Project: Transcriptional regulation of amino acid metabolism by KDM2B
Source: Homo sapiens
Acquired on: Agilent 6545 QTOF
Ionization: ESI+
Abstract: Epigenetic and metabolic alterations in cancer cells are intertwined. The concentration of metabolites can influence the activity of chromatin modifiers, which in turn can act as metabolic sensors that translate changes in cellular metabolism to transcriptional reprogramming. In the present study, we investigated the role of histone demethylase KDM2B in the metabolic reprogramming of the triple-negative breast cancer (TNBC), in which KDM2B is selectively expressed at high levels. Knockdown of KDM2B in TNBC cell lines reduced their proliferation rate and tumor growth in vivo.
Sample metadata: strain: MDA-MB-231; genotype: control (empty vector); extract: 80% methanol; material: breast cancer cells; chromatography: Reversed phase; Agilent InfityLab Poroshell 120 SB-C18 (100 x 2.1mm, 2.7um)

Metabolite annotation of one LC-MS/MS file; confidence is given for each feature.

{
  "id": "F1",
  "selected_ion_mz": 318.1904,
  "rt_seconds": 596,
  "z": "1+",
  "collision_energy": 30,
  "ions": [[57.071,0.254,"C4H9+"],[58.066,0.191],[71.086,0.333,"C5H11+"],[95.086,0.185,"C7H11+"],[97.066,1.000,"C6H9O+"],[99.045,0.437,"C5H7O2+"],[101.060,0.719,"C5H9O2+"],[115.075,0.650,"C6H11O2+"],[123.080,0.297,"C8H11O+"],[158.117,0.306,"C8H16NO2+"]]
}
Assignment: Ion formula C15H28NO6+; adduct and structure open. Confidence 0.94.

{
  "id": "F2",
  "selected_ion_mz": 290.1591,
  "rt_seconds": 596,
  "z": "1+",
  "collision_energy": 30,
  "ions": [[58.066,1.000],[111.044,0.280,"C6H7O2+"],[140.144,0.574],[167.107,0.232,"C10H15O2+"],[169.085,0.296],[171.103,0.713,"C9H15O3+"],[199.096,0.355],[213.112,0.194],[227.128,0.181,"C12H19O4+ loss of CH5NO2"],[241.108,0.277,"C12H17O5+ loss of CH7NO"]]
}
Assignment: Ion formula C13H24NO6+; adduct and structure open. Confidence 0.99.

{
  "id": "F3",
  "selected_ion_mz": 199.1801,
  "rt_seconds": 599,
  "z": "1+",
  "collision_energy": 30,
  "ions": [[61.041,0.077],[69.071,0.074,"C5H9+"],[73.040,1.000,"C2H5N2O+"],[74.097,0.390,"C4H12N+"],[83.086,0.163,"C6H11+"],[100.076,0.116,"C5H10NO+ loss of C6H13N"],[106.964,0.044],[111.118,0.049,"C8H15+ loss of C3H8N2O"],[182.155,0.059,"C11H20NO+ loss of NH3"],[199.181,0.980,"precursor"]]
}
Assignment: Likely formula C11H22N2O ([M+H]+, ion C11H23N2O+). Confidence 0.91.
Candidates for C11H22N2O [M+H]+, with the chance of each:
- 3-cyclohexyl-1,1-diethylurea, CCN(CC)C(=O)NC1CCCCC1 0.10
- not listed 0.90

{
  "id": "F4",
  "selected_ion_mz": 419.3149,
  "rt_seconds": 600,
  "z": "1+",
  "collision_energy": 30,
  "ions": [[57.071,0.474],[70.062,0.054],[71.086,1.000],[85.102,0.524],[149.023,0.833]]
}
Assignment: Unknown.

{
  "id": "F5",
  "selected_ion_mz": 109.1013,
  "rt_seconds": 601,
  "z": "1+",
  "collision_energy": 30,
  "ions": [[55.055,0.058,"C4H7+ loss of C4H6"],[67.055,0.862,"C5H7+ loss of C3H6"],[79.055,0.035,"C6H7+ loss of C2H6"],[81.071,0.264,"C6H9+ loss of C2H4"],[109.101,1.000,"precursor"]]
}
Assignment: Ion formula C8H13+; adduct and structure open. Confidence 1.00.

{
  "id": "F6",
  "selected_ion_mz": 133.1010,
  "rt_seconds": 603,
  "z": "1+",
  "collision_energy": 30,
  "ions": [[56.943,0.121],[74.953,0.056],[88.022,0.136],[88.969,0.066],[93.071,0.104,"C7H9+ loss of C3H4"],[104.964,0.162],[105.071,1.000,"C8H9+ loss of C2H4"],[106.074,0.058],[118.942,0.077],[133.101,0.694,"precursor"]]
}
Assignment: Ion formula C10H13+; adduct and structure open. Confidence 0.99.

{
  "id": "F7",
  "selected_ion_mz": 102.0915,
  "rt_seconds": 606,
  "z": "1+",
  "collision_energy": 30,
  "ions": [[55.055,0.057,"C4H7+ loss of CH5NO"],[57.070,0.062,"C4H9+ loss of CH3NO"],[58.066,0.388,"C3H8N+ loss of C2H4O"],[71.050,0.063,"C4H7O+ loss of CH5N"],[72.082,0.170,"C4H10N+ loss of CH2O"],[74.097,1.000,"C4H12N+ loss of CO"],[87.068,0.105]]
}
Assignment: Ion formula C5H12NO+; adduct and structure open. Confidence 1.00.

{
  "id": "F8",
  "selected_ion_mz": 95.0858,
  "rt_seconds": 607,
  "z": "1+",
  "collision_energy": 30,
  "ions": [[53.039,0.134,"C4H5+ loss of C3H6"],[55.055,0.198,"C4H7+ loss of C3H4"],[67.055,0.657,"C5H7+ loss of C2H4"],[95.086,1.000,"precursor"]]
}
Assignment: Ion formula C7H11+; adduct and structure open. Confidence 1.00.

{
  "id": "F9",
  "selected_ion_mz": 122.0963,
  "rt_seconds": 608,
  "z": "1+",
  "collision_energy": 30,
  "ions": [[67.055,0.014,"C5H7+ loss of C3H5N"],[79.055,0.024,"C6H7+ loss of C2H5N"],[80.050,0.023,"C5H6N+ loss of C3H6"],[81.071,0.022,"C6H9+ loss of C2H3N"],[90.904,0.017],[93.070,0.015,"C7H9+ loss of CH3N"],[94.066,0.010,"C6H8N+ loss of C2H4"],[107.073,0.010,"C7H9N+•"],[122.097,1.000,"precursor"]]
}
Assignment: Ion formula C8H12N+; adduct and structure open. Confidence 0.95.

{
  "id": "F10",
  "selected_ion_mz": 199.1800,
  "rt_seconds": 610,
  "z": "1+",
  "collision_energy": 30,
  "ions": [[61.041,0.099],[69.071,0.061,"C5H9+"],[73.040,0.942,"C2H5N2O+"],[74.097,0.192,"C4H12N+"],[83.086,0.158,"C6H11+"],[100.076,0.066,"C5H10NO+ loss of C6H13N"],[156.175,0.049,"C10H22N+ loss of HNCO"],[182.154,0.049,"C11H20NO+ loss of NH3"],[199.181,1.000,"precursor"]]
}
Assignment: Likely formula C11H22N2O ([M+H]+, ion C11H23N2O+). Confidence 0.89.
Candidates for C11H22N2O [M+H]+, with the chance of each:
- 3-cyclohexyl-1,1-diethylurea, CCN(CC)C(=O)NC1CCCCC1 0.10
- not listed 0.90

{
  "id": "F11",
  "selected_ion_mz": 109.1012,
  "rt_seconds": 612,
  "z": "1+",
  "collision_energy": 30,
  "ions": [[55.055,0.068,"C4H7+ loss of C4H6"],[67.055,0.967,"C5H7+ loss of C3H6"],[79.055,0.057,"C6H7+ loss of C2H6"],[81.071,0.329,"C6H9+ loss of C2H4"],[109.101,1.000,"precursor"]]
}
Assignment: Ion formula C8H13+; adduct and structure open. Confidence 1.00.

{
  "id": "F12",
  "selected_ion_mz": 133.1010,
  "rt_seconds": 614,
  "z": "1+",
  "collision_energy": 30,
  "ions": [[56.943,0.103],[72.938,0.043],[74.953,0.052],[88.022,0.112],[88.969,0.048],[93.071,0.080,"C7H9+ loss of C3H4"],[104.963,0.116],[105.071,1.000,"C8H9+ loss of C2H4"],[118.942,0.068],[133.101,0.700,"precursor"]]
}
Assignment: Ion formula C10H13+; adduct and structure open. Confidence 0.99.

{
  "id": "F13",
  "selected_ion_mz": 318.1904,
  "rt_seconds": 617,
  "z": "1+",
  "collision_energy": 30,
  "ions": [[57.071,0.664,"C4H9+"],[58.066,0.328],[71.086,0.259,"C5H11+"],[97.065,0.665,"C6H9O+"],[99.044,0.275,"C5H7O2+"],[111.081,0.626,"C7H11O+"],[113.060,1.000,"C6H9O2+"],[123.080,0.258,"C8H11O+"],[195.138,0.395,"C12H19O2+"],[223.133,0.393,"C13H19O3+ loss of C2H9NO3"]]
}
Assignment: Ion formula C15H28NO6+; adduct and structure open. Confidence 0.95.

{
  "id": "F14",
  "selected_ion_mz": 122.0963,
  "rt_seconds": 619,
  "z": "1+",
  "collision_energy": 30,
  "ions": [[50.048,0.010],[62.085,0.009],[62.893,0.010],[79.055,0.030,"C6H7+ loss of C2H5N"],[80.050,0.015,"C5H6N+ loss of C3H6"],[81.071,0.018,"C6H9+ loss of C2H3N"],[90.904,0.024],[122.097,1.000,"precursor"]]
}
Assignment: Ion formula C8H12N+; adduct and structure open. Confidence 0.99.

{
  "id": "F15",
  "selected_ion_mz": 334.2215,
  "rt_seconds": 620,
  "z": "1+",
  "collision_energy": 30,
  "ions": [[95.086,0.278,"C7H11+"],[97.066,1.000,"C6H9O+"],[99.044,0.233,"C5H7O2+"],[101.060,0.480,"C5H9O2+"],[109.065,0.210,"C7H9O+"],[111.081,0.261,"C7H11O+"],[113.060,0.461,"C6H9O2+"],[115.075,0.261,"C6H11O2+"],[123.080,0.397,"C8H11O+"],[131.071,0.476,"C6H11O3+"]]
}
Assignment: Likely formula C16H28O6 ([M+NH4]+, ion C16H32NO6+). Confidence 0.91.

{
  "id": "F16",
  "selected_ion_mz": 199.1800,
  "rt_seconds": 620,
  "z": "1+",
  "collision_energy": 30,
  "ions": [[61.041,0.094],[69.071,0.090,"C5H9+"],[70.097,0.052],[73.040,0.911,"C2H5N2O+"],[74.097,0.355,"C4H12N+"],[83.086,0.131,"C6H11+"],[100.076,0.117,"C5H10NO+ loss of C6H13N"],[111.118,0.049,"C8H15+ loss of C3H8N2O"],[156.174,0.060,"C10H22N+ loss of HNCO"],[199.181,1.000,"precursor"]]
}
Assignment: Likely formula C11H22N2O ([M+H]+, ion C11H23N2O+). Confidence 0.90.
Candidates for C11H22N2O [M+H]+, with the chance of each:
- 3-cyclohexyl-1,1-diethylurea, CCN(CC)C(=O)NC1CCCCC1 0.10
- not listed 0.90

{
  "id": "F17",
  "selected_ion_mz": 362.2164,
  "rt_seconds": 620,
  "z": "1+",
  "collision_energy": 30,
  "ions": [[74.097,0.542],[88.076,0.631],[95.086,0.414,"C7H11+"],[97.065,1.000,"C6H9O+"],[99.044,0.367,"C5H7O2+"],[101.060,0.425,"C5H9O2+"],[109.032,0.586],[115.075,0.838,"C6H11O2+"],[123.082,0.525,"C8H11O+"]]
}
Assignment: Ion formula probably C17H32NO7+. Confidence 0.83.

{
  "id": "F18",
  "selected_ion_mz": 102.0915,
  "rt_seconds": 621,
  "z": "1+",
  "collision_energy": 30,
  "ions": [[57.071,0.051,"C4H9+ loss of CH3NO"],[58.066,0.392,"C3H8N+ loss of C2H4O"],[71.050,0.056,"C4H7O+ loss of CH5N"],[72.082,0.149,"C4H10N+ loss of CH2O"],[74.097,1.000,"C4H12N+ loss of CO"],[87.068,0.104]]
}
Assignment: Ion formula C5H12NO+; adduct and structure open. Confidence 0.94.

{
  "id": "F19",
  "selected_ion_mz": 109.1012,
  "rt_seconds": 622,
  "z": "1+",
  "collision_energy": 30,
  "ions": [[55.055,0.083,"C4H7+ loss of C4H6"],[67.055,1.000,"C5H7+ loss of C3H6"],[79.055,0.057,"C6H7+ loss of C2H6"],[81.071,0.312,"C6H9+ loss of C2H4"],[109.101,0.985,"precursor"]]
}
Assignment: Ion formula C8H13+; adduct and structure open. Confidence 1.00.

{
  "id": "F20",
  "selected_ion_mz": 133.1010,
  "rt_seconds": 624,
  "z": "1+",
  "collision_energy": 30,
  "ions": [[56.943,0.083],[74.953,0.048],[88.022,0.094],[88.969,0.050],[93.071,0.094,"C7H9+ loss of C3H4"],[104.963,0.102],[105.071,1.000,"C8H9+ loss of C2H4"],[106.074,0.060],[118.943,0.067],[133.101,0.772,"precursor"]]
}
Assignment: Ion formula C10H13+; adduct and structure open. Confidence 0.99.

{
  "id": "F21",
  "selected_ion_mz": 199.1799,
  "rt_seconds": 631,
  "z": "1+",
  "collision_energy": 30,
  "ions": [[61.041,0.075],[69.071,0.124,"C5H9+"],[73.040,0.818,"C2H5N2O+"],[74.097,0.686,"C4H12N+"],[83.086,0.183,"C6H11+"],[100.076,0.250,"C5H10NO+ loss of C6H13N"],[106.964,0.056],[111.117,0.114,"C8H15+ loss of C3H8N2O"],[121.101,0.062,"C9H13+ loss of C2H10N2O"],[199.181,1.000,"precursor"]]
}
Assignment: Likely formula C11H22N2O ([M+H]+, ion C11H23N2O+). Confidence 0.91.
Candidates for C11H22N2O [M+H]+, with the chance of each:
- 3-cyclohexyl-1,1-diethylurea, CCN(CC)C(=O)NC1CCCCC1 0.10
- not listed 0.90

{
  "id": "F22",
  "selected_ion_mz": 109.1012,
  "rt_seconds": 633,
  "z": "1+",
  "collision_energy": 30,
  "ions": [[55.055,0.084,"C4H7+ loss of C4H6"],[67.055,0.838,"C5H7+ loss of C3H6"],[69.071,0.045,"C5H9+ loss of C3H4"],[79.055,0.063,"C6H7+ loss of C2H6"],[81.071,0.335,"C6H9+ loss of C2H4"],[107.086,0.051],[109.101,1.000,"precursor"]]
}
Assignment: Ion formula C8H13+; adduct and structure open. Confidence 1.00.

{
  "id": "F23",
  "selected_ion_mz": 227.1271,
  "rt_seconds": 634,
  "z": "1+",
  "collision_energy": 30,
  "ions": [[90.977,0.337],[95.086,0.493,"C7H11+"],[107.086,0.307,"C8H11+"],[109.101,0.402,"C8H13+"],[121.101,0.514,"C9H13+"],[123.080,0.766,"C8H11O+"],[137.133,1.000,"C10H17+ loss of C2H2O4"],[149.096,0.352,"C10H13O+ loss of C2H6O3"],[169.085,0.389],[197.165,0.409]]
}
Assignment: Likely formula C12H18O4 ([M+H]+, ion C12H19O4+). Confidence 0.93.
Candidates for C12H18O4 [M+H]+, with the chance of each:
- bis(prop-2-enyl) hexanedioate, C=CCOC(=O)CCCCC(=O)OCC=C 0.08
- [(2E,6E)-8-acetyloxyocta-2,6-dienyl] acetate, CC(=O)OCC=CCCC=CCOC(C)=O 0.04
- Pesthetoxin, CCCCCCC1OC(=O)C(C(C)=O)=C1O 0.04
- not listed 0.84

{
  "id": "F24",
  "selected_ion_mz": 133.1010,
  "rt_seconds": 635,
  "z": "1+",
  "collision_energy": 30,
  "ions": [[56.943,0.084],[74.954,0.058],[88.022,0.117],[88.969,0.044],[93.071,0.096,"C7H9+ loss of C3H4"],[104.964,0.109],[105.071,1.000,"C8H9+ loss of C2H4"],[106.074,0.065],[118.943,0.059],[133.101,0.626,"precursor"]]
}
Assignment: Ion formula C10H13+; adduct and structure open. Confidence 0.99.

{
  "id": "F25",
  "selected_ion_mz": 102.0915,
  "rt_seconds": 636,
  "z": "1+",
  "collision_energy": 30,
  "ions": [[55.055,0.044,"C4H7+ loss of CH5NO"],[57.071,0.072,"C4H9+ loss of CH3NO"],[58.066,0.424,"C3H8N+ loss of C2H4O"],[71.050,0.046,"C4H7O+ loss of CH5N"],[72.082,0.163,"C4H10N+ loss of CH2O"],[74.097,1.000,"C4H12N+ loss of CO"],[87.068,0.090]]
}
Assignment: Ion formula C5H12NO+; adduct and structure open. Confidence 0.94.

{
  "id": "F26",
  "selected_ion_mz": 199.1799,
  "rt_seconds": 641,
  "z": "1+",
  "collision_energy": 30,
  "ions": [[69.071,0.170,"C5H9+"],[70.098,0.079],[73.040,0.787,"C2H5N2O+"],[74.097,0.722,"C4H12N+"],[81.071,0.085,"C6H9+"],[83.086,0.180,"C6H11+"],[100.076,0.267,"C5H10NO+ loss of C6H13N"],[106.964,0.083],[182.155,0.105,"C11H20NO+ loss of NH3"],[199.181,1.000,"precursor"]]
}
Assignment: Likely formula C11H22N2O ([M+H]+, ion C11H23N2O+). Confidence 0.90.
Candidates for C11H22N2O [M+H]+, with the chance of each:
- 3-cyclohexyl-1,1-diethylurea, CCN(CC)C(=O)NC1CCCCC1 0.10
- not listed 0.90

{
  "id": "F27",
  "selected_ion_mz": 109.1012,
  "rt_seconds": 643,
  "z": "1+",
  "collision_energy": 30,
  "ions": [[55.055,0.042,"C4H7+ loss of C4H6"],[67.055,1.000,"C5H7+ loss of C3H6"],[79.055,0.063,"C6H7+ loss of C2H6"],[81.071,0.368,"C6H9+ loss of C2H4"],[107.086,0.046],[109.101,0.976,"precursor"]]
}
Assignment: Ion formula C8H13+; adduct and structure open. Confidence 1.00.

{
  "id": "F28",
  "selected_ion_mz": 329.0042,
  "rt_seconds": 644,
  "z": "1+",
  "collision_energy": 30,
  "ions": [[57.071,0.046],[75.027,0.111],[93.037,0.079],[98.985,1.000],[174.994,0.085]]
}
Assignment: No confident match or formula.

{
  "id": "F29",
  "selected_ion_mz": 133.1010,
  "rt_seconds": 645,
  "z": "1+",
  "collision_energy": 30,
  "ions": [[56.943,0.081],[74.953,0.049],[88.022,0.094],[88.969,0.054],[93.071,0.097,"C7H9+ loss of C3H4"],[104.963,0.106],[105.071,1.000,"C8H9+ loss of C2H4"],[106.074,0.043],[118.942,0.043],[133.101,0.666,"precursor"]]
}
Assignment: Ion formula C10H13+; adduct and structure open. Confidence 0.99.

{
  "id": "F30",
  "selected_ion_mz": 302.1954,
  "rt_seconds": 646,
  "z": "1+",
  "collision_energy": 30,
  "ions": [[57.071,0.370,"C4H9+"],[58.066,0.455],[71.086,0.372,"C5H11+"],[88.076,0.741],[97.065,0.650,"C6H9O+"],[99.044,1.000,"C5H7O2+"],[101.060,0.341,"C5H9O2+"],[107.086,0.334,"C8H11+"],[127.076,0.509,"C7H11O2+"],[167.107,0.379,"C10H15O2+"]]
}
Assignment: Ion formula C15H28NO5+; adduct and structure open. Confidence 0.99.

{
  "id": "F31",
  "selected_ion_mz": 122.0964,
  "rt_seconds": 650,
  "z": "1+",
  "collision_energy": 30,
  "ions": [[79.055,0.019,"C6H7+ loss of C2H5N"],[80.050,0.025,"C5H6N+ loss of C3H6"],[81.070,0.016,"C6H9+ loss of C2H3N"],[90.904,0.023],[101.987,0.009],[122.097,1.000,"precursor"]]
}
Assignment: Ion formula C8H12N+; adduct and structure open. Confidence 0.92.

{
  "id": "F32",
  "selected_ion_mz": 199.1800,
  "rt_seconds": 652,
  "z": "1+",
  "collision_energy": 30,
  "ions": [[69.071,0.143,"C5H9+"],[73.040,0.637,"C2H5N2O+"],[74.097,0.688,"C4H12N+"],[81.071,0.094,"C6H9+"],[83.086,0.156,"C6H11+"],[95.086,0.100,"C7H11+"],[100.076,0.233,"C5H10NO+ loss of C6H13N"],[111.118,0.083,"C8H15+ loss of C3H8N2O"],[182.155,0.100,"C11H20NO+ loss of NH3"],[199.181,1.000,"precursor"]]
}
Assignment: Likely formula C11H22N2O ([M+H]+, ion C11H23N2O+). Confidence 0.90.
Candidates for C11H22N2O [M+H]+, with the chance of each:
- 3-cyclohexyl-1,1-diethylurea, CCN(CC)C(=O)NC1CCCCC1 0.10
- not listed 0.90

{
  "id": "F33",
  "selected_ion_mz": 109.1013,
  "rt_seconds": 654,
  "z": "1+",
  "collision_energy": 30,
  "ions": [[55.055,0.065,"C4H7+ loss of C4H6"],[67.055,0.914,"C5H7+ loss of C3H6"],[81.071,0.313,"C6H9+ loss of C2H4"],[109.101,1.000,"precursor"]]
}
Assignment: Ion formula C8H13+; adduct and structure open. Possibly formed in the source. Confidence 1.00.

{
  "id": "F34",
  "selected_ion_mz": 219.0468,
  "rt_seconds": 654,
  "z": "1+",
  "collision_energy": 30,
  "ions": [[53.040,0.280,"C4H5+"],[58.066,0.043],[73.066,0.052],[95.049,0.160,"C6H7O+"],[105.045,0.133],[137.107,0.145],[141.001,1.000,"C6H5O2S+ (*S(=O)(=O)c1ccccc1)"],[159.118,0.041],[176.143,0.042],[219.049,0.732,"precursor"]]
}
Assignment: [M+H]+ of C12H10O2S: Diphenylsulfone, O=S(=O)(c1ccccc1)c1ccccc1. Confidence 0.90.
Candidates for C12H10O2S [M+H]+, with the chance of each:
- Diphenylsulfone, O=S(=O)(c1ccccc1)c1ccccc1 0.90
- not listed 0.10

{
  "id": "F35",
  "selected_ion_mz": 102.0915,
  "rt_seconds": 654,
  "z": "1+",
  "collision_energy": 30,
  "ions": [[57.071,0.060,"C4H9+ loss of CH3NO"],[58.066,0.369,"C3H8N+ loss of C2H4O"],[71.050,0.060,"C4H7O+ loss of CH5N"],[72.082,0.175,"C4H10N+ loss of CH2O"],[74.097,1.000,"C4H12N+ loss of CO"],[87.068,0.110]]
}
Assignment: Ion formula C5H12NO+; adduct and structure open. Confidence 0.94.

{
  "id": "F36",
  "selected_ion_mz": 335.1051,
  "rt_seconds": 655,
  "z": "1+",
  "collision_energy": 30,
  "ions": [[70.066,0.234,"C4H8N+"],[91.055,0.206,"C7H7+ benzyl/tropylium"],[114.038,0.115,"C5H8NS+"],[116.071,0.229,"C5H10NO2+"],[160.043,1.000,"C6H10NO2S+"],[176.072,0.760,"C10H10NO2+"],[189.070,0.130],[217.064,0.995],[220.042,0.515],[317.094,0.094]]
}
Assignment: [M+H]+ of Penicillin G (C16H18N2O4S); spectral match. c1ccccc1CC(=O)NC1C(=O)N2C1SC(C)(C)C2C(=O)O

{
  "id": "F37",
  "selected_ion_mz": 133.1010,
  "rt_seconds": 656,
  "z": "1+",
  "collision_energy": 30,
  "ions": [[56.943,0.080],[74.954,0.048],[88.022,0.092],[88.969,0.046],[93.071,0.082,"C7H9+ loss of C3H4"],[104.963,0.090],[105.071,1.000,"C8H9+ loss of C2H4"],[106.074,0.045],[118.942,0.056],[133.101,0.643,"precursor"]]
}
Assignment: Ion formula C10H13+; adduct and structure open. Confidence 0.99.

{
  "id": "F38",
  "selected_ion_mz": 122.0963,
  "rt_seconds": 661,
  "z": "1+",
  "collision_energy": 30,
  "ions": [[79.055,0.015,"C6H7+ loss of C2H5N"],[80.050,0.015,"C5H6N+ loss of C3H6"],[81.071,0.025,"C6H9+ loss of C2H3N"],[90.904,0.023],[94.066,0.012,"C6H8N+ loss of C2H4"],[105.070,0.010,"C8H9+ loss of NH3"],[107.073,0.014,"C7H9N+•"],[122.097,1.000,"precursor"]]
}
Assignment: Ion formula C8H12N+; adduct and structure open. Confidence 0.95.
